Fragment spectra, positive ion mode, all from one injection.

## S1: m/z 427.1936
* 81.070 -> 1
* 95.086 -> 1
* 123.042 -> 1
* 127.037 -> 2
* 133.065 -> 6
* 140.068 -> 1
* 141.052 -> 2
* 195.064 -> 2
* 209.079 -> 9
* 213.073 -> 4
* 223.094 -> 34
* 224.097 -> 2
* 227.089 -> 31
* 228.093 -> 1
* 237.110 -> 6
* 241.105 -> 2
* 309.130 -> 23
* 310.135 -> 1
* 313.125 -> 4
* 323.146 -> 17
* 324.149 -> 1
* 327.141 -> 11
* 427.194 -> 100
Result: Ion C19H32NaO9+, likely [M+Na]+ of C19H32O9; structure open. It comes off at 3.6 min.
Peaks: m/z 427.194 C19H32NaO9+ precursor; m/z 327.141 C14H24NaO7+; m/z 323.146 C15H24NaO6+; m/z 313.125 C13H22NaO7+; m/z 309.130 C14H22NaO6+; m/z 241.105 C10H18NaO5+; m/z 237.110 C11H18NaO4+; m/z 227.089 C9H16NaO5+; m/z 223.094 C10H16NaO4+; m/z 213.073 C8H14NaO5+; m/z 209.079 C9H14NaO4+; m/z 195.064 C8H12NaO4+; m/z 141.052 C5H10NaO3+; m/z 133.065 C9H9O+; m/z 127.037 C4H8NaO3+

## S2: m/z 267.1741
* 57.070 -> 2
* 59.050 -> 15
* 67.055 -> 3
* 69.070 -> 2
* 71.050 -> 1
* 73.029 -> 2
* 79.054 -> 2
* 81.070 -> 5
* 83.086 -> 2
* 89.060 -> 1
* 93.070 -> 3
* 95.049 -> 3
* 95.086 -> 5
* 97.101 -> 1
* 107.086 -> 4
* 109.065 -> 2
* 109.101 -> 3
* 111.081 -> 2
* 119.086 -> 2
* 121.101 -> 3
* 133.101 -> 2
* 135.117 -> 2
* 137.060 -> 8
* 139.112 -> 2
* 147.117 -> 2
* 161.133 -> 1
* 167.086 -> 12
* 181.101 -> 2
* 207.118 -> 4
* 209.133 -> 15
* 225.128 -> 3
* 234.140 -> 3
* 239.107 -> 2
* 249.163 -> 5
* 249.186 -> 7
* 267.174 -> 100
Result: Composition C19H23O+; not identified further. It comes off at 3.6 min.
Peaks: m/z 267.174 C19H23O+ precursor; m/z 249.163 C19H21+; m/z 234.140 C18H18+•; m/z 225.128 C16H17O+; m/z 209.133 C16H17+; m/z 207.118 C16H15+; m/z 181.101 C14H13+; m/z 167.086 C13H11+; m/z 161.133 C12H17+; m/z 147.117 C11H15+; m/z 139.112 C9H15O+; m/z 135.117 C10H15+; m/z 133.101 C10H13+; m/z 121.101 C9H13+; m/z 119.086 C9H11+; m/z 111.081 C7H11O+; m/z 109.101 C8H13+; m/z 109.065 C7H9O+; m/z 107.086 C8H11+; m/z 97.101 C7H13+; m/z 95.086 C7H11+; m/z 95.049 C6H7O+; m/z 93.070 C7H9+; m/z 83.086 C6H11+; m/z 81.070 C6H9+; m/z 79.054 C6H7+; m/z 71.050 C4H7O+; m/z 69.070 C5H9+; m/z 67.055 C5H7+; m/z 59.050 C3H7O+; m/z 57.070 C4H9+

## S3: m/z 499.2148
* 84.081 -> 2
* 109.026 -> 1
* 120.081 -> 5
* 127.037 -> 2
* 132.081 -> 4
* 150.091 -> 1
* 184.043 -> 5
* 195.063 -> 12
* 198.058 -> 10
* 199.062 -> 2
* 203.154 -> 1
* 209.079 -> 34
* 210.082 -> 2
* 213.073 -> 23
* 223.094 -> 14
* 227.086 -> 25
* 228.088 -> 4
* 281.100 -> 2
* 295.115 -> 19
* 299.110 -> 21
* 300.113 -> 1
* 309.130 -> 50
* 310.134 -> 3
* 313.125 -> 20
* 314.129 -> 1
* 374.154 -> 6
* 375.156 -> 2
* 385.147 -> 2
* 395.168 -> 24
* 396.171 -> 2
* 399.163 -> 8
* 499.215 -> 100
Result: Ion C22H36NaO11+, likely [M+Na]+ of C22H36O11; structure open. It comes off at 3.6 min.
Peaks: m/z 499.215 C22H36NaO11+ precursor; m/z 395.168 C18H28NaO8+; m/z 313.125 C13H22NaO7+; m/z 309.130 C14H22NaO6+; m/z 299.110 C12H20NaO7+; m/z 295.115 C13H20NaO6+; m/z 227.086 C18H11+; m/z 223.094 C10H16NaO4+; m/z 213.073 C8H14NaO5+; m/z 209.079 C9H14NaO4+; m/z 195.063 C8H12NaO4+; m/z 127.037 C4H8NaO3+

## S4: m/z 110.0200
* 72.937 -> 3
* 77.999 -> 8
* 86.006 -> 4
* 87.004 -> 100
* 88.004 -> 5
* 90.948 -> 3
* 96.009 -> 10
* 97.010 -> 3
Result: No annotation. It comes off at 3.6 min.

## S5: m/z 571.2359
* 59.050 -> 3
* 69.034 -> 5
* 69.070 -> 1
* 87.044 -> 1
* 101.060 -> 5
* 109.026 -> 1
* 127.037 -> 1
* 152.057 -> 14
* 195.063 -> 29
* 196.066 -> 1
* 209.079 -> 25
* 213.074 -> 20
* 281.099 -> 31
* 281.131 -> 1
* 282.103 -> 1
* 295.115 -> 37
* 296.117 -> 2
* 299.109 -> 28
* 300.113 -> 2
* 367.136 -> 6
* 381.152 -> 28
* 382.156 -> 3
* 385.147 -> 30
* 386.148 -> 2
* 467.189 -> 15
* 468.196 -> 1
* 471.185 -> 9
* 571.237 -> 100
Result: Ion C25H40NaO13+, likely [M+Na]+ of C25H40O13; structure open. Class: Carboxylic acids and derivatives. It comes off at 3.6 min.
Possible structures for C25H40O13 [M+Na]+ (probability): COC(=O)CC(C)OC(=O)CC(C)OC(=O)CC(C)OC(=O)CC(C)OC(=O)CC(C)OC(=O)CC(C)O (in silico) 18%; CCC(O)C(=O)OC(CC)C(=O)OC(CC)C(=O)OC(CC)C(=O)OC(CC)C(=O)OC(CC)C(=O)OC 4%; other 78%
Peaks: m/z 571.237 C25H40NaO13+ precursor; m/z 467.189 C21H32NaO10+; m/z 381.152 C17H26NaO8+; m/z 367.136 C16H24NaO8+; m/z 299.109 C12H20NaO7+; m/z 295.115 C13H20NaO6+; m/z 281.099 C12H18NaO6+; m/z 213.074 C8H14NaO5+; m/z 209.079 C9H14NaO4+; m/z 195.063 C8H12NaO4+; m/z 101.060 C5H9O2+; m/z 69.034 C4H5O+; m/z 59.050 C3H7O+

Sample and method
Source given for the study: environmental samples
Mass spectrometer: Q Exactive
Preparation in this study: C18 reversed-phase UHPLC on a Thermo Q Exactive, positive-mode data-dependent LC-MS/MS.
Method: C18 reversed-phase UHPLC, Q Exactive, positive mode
Data set: EMP 500 Metabolomics
MassIVE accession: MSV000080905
